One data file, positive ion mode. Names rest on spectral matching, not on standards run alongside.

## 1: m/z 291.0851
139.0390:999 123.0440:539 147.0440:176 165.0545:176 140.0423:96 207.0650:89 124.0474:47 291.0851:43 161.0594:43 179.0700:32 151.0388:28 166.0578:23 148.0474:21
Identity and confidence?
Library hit: epicatechin; C15H14O6; [M+H]+; Oc1cc(O)c2c(c1)OC(c1ccc(O)c(O)c1)C(O)C2. Ambiguous: 3`,4,4`,5,7-Pentahydroxyflavan (Oc1cc(O)c2c(c1)OC(c1ccc(O)c(O)c1)CC2O) fits too. Compound class: Phenylpropanoids and polyketides / Flavonoids. tR 1.3 min.
Annotated peaks: 123.0440 = C7H7O2+ (loss of C8H8O4); 139.0390 = C7H7O3+ (loss of C8H8O3); 147.0440 = C9H7O2+ (loss of C6H8O4); 151.0388 = C8H7O3+ (loss of C7H8O3); 161.0594 = C10H9O2+ (loss of C5H6O4); 165.0545 = C9H9O3+ (loss of C6H6O3); 179.0700 = C10H11O3+ (loss of C5H4O3); 207.0650 = C11H11O4+ (loss of C4H4O2); 291.0851 = C15H15O6+ (precursor)

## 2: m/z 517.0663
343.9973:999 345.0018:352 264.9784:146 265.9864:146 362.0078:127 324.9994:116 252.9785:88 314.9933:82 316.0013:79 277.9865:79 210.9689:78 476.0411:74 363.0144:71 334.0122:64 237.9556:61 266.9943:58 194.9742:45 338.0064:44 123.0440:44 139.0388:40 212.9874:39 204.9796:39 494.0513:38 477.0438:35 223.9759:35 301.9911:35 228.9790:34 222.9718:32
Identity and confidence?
Unassigned. tR 1.1 min.

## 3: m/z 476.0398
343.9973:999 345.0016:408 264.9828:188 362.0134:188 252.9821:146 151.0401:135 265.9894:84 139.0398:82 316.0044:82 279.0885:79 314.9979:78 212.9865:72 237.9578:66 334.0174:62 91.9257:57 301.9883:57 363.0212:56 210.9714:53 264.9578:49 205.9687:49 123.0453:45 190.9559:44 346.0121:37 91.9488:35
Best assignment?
No confident match or formula. tR 1.0 min.

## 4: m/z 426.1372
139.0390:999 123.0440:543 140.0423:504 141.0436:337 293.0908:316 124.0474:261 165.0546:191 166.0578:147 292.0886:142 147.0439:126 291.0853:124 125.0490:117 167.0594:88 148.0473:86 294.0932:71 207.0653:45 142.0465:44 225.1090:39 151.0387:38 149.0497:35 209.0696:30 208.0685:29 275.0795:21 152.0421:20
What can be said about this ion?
Not annotated. tR 1.2 min.

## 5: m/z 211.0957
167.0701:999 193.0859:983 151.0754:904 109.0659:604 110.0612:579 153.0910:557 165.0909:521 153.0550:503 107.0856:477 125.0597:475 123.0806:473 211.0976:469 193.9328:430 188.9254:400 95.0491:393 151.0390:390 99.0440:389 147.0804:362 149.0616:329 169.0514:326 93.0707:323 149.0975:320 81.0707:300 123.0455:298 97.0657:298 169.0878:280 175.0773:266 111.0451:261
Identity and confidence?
Formula only (level 4): ion C11H15O4+; adduct uncertain. tR 1.4 min.
Annotated peaks: 81.0707 = C6H9+ (loss of C5H6O4); 93.0707 = C7H9+ (loss of C4H6O4); 95.0491 = C6H7O+ (loss of C5H8O3); 97.0657 = C6H9O+ (loss of C5H6O3); 99.0440 = C5H7O2+ (loss of C6H8O2); 107.0856 = C8H11+ (loss of C3H4O4); 109.0659 = C7H9O+ (loss of C4H6O3); 111.0451 = C6H7O2+ (loss of C5H8O2); 125.0597 = C7H9O2+ (loss of C4H6O2); 147.0804 = C10H11O+ (loss of CH2O2 + H2O); 151.0390 = C8H7O3+ (loss of C3H8O); 151.0754 = C9H11O2+ (loss of C2H4O2); 153.0550 = C8H9O3+ (loss of C3H6O); 165.0909 = C10H13O2+ (loss of CH2O2); 167.0701 = C9H11O3+ (loss of C2H4O); 193.0859 = C11H13O3+ (loss of H2O); 211.0976 = C11H15O4+ (precursor)

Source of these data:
Source: Homo sapiens
Instrument: Q Exactive
Preparation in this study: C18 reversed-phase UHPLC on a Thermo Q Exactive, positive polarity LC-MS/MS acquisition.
Method: C18 RP-UHPLC, positive mode, Q Exactive
Material: feces
Project: ONR HumanStudy
Repository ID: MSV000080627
